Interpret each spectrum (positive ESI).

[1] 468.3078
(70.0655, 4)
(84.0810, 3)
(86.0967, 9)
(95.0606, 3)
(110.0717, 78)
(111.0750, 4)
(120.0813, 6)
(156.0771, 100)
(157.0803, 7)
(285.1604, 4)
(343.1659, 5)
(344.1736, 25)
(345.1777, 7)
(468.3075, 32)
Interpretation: C24H42N3O6+; most likely C24H41N3O6 as [M+H]+. No structure assigned. Class: Carboxylic acids and derivatives. Eluted at 180 s.
Assigned peaks: 86.0967: C5H12N+; 110.0717: C5H8N3+; 120.0813: C8H10N+; 156.0771: C6H10N3O2+; 468.3075: C24H42N3O6+ (precursor)

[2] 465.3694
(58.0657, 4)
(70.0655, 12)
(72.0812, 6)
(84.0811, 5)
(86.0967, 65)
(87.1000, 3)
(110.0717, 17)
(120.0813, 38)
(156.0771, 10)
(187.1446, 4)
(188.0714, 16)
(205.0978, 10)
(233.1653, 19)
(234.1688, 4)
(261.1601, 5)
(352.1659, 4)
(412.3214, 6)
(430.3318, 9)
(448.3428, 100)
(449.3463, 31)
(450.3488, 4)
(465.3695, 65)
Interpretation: Best formula C27H48N2O4 as [M+H]+; not identified further. Eluted at 180 s.
Assigned peaks: 58.0657: C3H8N+; 70.0655: C4H8N+; 72.0812: C4H10N+; 84.0811: C5H10N+; 86.0967: C5H12N+; 120.0813: C8H10N+; 188.0714: C11H10NO2+; 205.0978: C11H13N2O2+; 233.1653: C14H21N2O+; 412.3214: C27H42NO2+ (2 H2O + NH3 lost); 430.3318: C27H44NO3+ (H2O + NH3 lost); 448.3428: C27H46NO4+ (NH3 lost); 465.3695: C27H49N2O4+ (precursor)

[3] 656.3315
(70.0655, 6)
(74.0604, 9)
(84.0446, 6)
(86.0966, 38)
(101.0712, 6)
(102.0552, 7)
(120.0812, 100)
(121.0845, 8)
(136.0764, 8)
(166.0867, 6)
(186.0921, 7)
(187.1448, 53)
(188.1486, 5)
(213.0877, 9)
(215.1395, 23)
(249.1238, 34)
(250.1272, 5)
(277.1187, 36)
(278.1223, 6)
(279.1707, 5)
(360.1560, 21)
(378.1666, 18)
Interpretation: C33H46N5O9+; most likely C33H45N5O9 as [M+H]+. No structure assigned. Class: Carboxylic acids and derivatives. Eluted at 182 s.
Candidates for C33H45N5O9 [M+H]+, with the chance of each: CCC(C)C(NC(=O)C(NC(=O)C(CCC(=O)O)NC(=O)C(N)Cc1ccccc1)C(C)O)C(=O)NC(Cc1ccccc1)C(=O)O (in silico) (7%); CC(C)CC(NC(=O)C(NC(=O)C(CCC(=O)O)NC(=O)C(N)Cc1ccccc1)C(C)O)C(=O)NC(Cc1ccccc1)C(=O)O (in silico) (6%); other (87%)
Assigned peaks: 70.0655: C4H8N+; 74.0604: C3H8NO+; 84.0446: C4H6NO+; 86.0966: C5H12N+; 101.0712: C4H9N2O+; 102.0552: C4H8NO2+; 120.0812: C8H10N+; 136.0764: C8H10NO+; 166.0867: C9H12NO2+; 186.0921: C12H12NO+; 187.1448: C9H19N2O2+; 213.0877: C9H13N2O4+; 215.1395: C10H19N2O3+; 249.1238: C13H17N2O3+; 277.1187: C14H17N2O4+; 279.1707: C15H23N2O3+; 360.1560: C18H22N3O5+; 378.1666: C18H24N3O6+

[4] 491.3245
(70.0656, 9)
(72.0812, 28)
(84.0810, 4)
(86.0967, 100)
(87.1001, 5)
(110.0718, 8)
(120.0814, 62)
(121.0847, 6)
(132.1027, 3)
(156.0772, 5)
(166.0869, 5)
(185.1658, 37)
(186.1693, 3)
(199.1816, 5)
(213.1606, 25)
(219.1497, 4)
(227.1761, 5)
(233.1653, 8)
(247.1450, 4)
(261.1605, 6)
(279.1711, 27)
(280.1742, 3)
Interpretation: C26H43N4O5+; most likely C26H42N4O5 as [M+H]+. No structure assigned. Class: Polypeptides. Eluted at 184 s.
Assigned peaks: 70.0656: C4H8N+; 72.0812: C4H10N+; 84.0810: C5H10N+; 86.0967: C5H12N+; 110.0718: C5H8N3+; 120.0814: C8H10N+; 156.0772: C6H10N3O2+; 166.0869: C9H12NO2+; 185.1658: C10H21N2O+; 199.1816: C11H23N2O+; 213.1606: C11H21N2O2+; 219.1497: C13H19N2O+; 227.1761: C12H23N2O2+; 233.1653: C14H21N2O+; 261.1605: C15H21N2O2+; 279.1711: C15H23N2O3+

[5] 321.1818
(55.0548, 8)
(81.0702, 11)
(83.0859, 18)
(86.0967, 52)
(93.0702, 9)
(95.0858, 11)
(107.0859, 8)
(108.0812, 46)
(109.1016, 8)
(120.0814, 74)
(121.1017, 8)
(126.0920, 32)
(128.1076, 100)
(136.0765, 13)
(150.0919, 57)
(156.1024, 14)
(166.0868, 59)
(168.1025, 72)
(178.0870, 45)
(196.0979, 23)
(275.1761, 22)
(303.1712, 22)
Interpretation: Tentative composition C17H25N2O4+. Class: Carboxylic acids and derivatives. Eluted at 185 s.
Candidates for C17H24N2O4 [M+H]+, with the chance of each: CC(=O)NC(CC(C)C)C(=O)NC(Cc1ccccc1)C(=O)O (19%); CC(=O)NC(Cc1ccccc1)C(=O)NC(CC(C)C)C(=O)O (4%); CCC(C)C(NC(C)=O)C(=O)NC(Cc1ccccc1)C(=O)O (in silico) (3%); other (74%)
Assigned peaks: 55.0548: C4H7+; 81.0702: C6H9+; 83.0859: C6H11+; 86.0967: C5H12N+; 93.0702: C7H9+; 95.0858: C7H11+; 107.0859: C8H11+; 108.0812: C7H10N+; 109.1016: C8H13+; 120.0814: C8H10N+; 121.1017: C9H13+; 126.0920: C7H12NO+ (C10H13NO3 lost); 128.1076: C7H14NO+ (C10H11NO3 lost); 136.0765: C8H10NO+ (C9H15NO3 lost); 150.0919: C9H12NO+ (C8H13NO3 lost); 156.1024: C8H14NO2+ (C9H11NO2 lost); 166.0868: C9H12NO2+ (C8H13NO2 lost); 168.1025: C9H14NO2+ (C8H11NO2 lost); 178.0870: C10H12NO2+ (C7H13NO2 lost); 196.0979: C10H14NO3+ (C7H11NO lost); 275.1761: C16H23N2O2+ (CH2O2 lost); 303.1712: C17H23N2O3+ (H2O lost)

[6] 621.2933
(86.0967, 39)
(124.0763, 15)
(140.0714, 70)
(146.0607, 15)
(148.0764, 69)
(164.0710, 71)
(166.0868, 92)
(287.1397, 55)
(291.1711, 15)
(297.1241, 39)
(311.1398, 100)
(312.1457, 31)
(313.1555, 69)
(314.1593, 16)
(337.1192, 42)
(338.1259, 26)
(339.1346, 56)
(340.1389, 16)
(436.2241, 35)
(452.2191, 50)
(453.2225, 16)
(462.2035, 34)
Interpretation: C33H41N4O8+; most likely C33H40N4O8 as [M+H]+. No structure assigned. Class: Tetrapyrroles and derivatives. Eluted at 188 s.
Assigned peaks: 86.0967: C5H12N+; 124.0763: C7H10NO+; 140.0714: C7H10NO2+; 146.0607: C9H8NO+; 148.0764: C9H10NO+; 164.0710: C9H10NO2+; 166.0868: C9H12NO2+; 287.1397: C16H19N2O3+; 291.1711: C16H23N2O3+; 297.1241: C17H17N2O3+; 311.1398: C18H19N2O3+; 313.1555: C18H21N2O3+; 337.1192: C19H17N2O4+; 338.1259: C16H20NO7+; 339.1346: C19H19N2O4+; 436.2241: C25H30N3O4+ (C8H11NO4 lost); 452.2191: C25H30N3O5+ (C8H11NO3 lost); 462.2035: C26H28N3O5+ (C7H13NO3 lost)

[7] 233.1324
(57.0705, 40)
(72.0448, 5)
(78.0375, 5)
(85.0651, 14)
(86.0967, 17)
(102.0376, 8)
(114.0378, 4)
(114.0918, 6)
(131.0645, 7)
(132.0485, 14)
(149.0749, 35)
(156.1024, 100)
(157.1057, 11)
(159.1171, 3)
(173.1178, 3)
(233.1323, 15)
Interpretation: C10H21N2O2S+; most likely C10H20N2O2S as [M+H]+. No structure assigned. Class: Carboxylic acids and derivatives. Eluted at 189 s.
Candidates for C10H20N2O2S [M+H]+, with the chance of each: CCC(C)C(=O)NCCC(=O)NCCS (in silico) (15%); other (85%)
Assigned peaks: 57.0705: C4H9+ (C6H12N2O2S lost); 72.0448: C3H6NO+ (C7H15NOS lost); 78.0375: C2H8NS+ (C8H13NO2 lost); 85.0651: C5H9O+ (C5H12N2OS lost); 86.0967: C5H12N+ (C5H9NO2S lost); 102.0376: C4H8NS+ (C6H13NO2 lost); 114.0918: C6H12NO+ (C4H9NOS lost); 131.0645: C5H11N2S+ (C5H10O2 lost); 132.0485: C5H10NOS+ (C5H11NO lost); 149.0749: C5H13N2OS+ (C5H8O lost); 156.1024: C8H14NO2+ (C2H7NS lost); 233.1323: C10H21N2O2S+ (precursor)

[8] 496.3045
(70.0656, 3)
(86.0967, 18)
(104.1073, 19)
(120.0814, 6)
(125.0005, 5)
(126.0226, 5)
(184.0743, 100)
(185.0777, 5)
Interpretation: [M+H]+ of PC 15:0, C23H46NO8P. Eluted at 190 s.
Assigned peaks: 86.0967: C5H12N+; 104.1073: C5H14NO+; 120.0814: C8H10N+; 125.0005: C2H6O4P+; 184.0743: C5H15NO4P+

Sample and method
Organism: Mus musculus
Instrument: Q-Exactive
Preparation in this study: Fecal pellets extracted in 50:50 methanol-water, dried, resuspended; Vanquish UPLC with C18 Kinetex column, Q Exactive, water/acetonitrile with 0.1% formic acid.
Material: feces
Study: assorted dataset
Repository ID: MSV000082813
